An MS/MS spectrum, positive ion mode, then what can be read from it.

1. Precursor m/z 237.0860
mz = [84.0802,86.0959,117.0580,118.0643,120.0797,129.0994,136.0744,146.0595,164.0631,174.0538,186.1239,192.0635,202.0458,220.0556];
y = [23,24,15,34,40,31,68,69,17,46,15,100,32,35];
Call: Level 3: C11H12N2O4 | [M+H]+ | Formylkynurenine or isomer | NC(CC(=O)c1ccccc1NC=O)C(=O)O. Class: Organic oxygen compounds > Organooxygen compounds. Observed at 32 s.
Peak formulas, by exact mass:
192.0635 C10H10NO3+ (loss of CH3NO)
174.0538 C10H8NO2+ (loss of CH5NO2)
146.0595 C9H8NO+ (loss of C2H5NO3)
136.0744 C8H10NO+
118.0643 C8H8N+
84.0802 C5H10N+

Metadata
Study organism: Homo sapiens
MS platform: maXis
Study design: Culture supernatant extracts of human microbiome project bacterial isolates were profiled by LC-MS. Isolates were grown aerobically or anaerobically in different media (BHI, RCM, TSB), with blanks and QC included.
This injection: strain: Megasphaera sp. DNF00912; method: C18 reverse phase, positive ESI, maXis Impact HD; medium: brain heart infusion broth; material: culture supernatant; setting: anaerobic; extract: SPE, 100% methanol elution
Study: HMP cultures full set
Tags: bacteria, cultures, gut
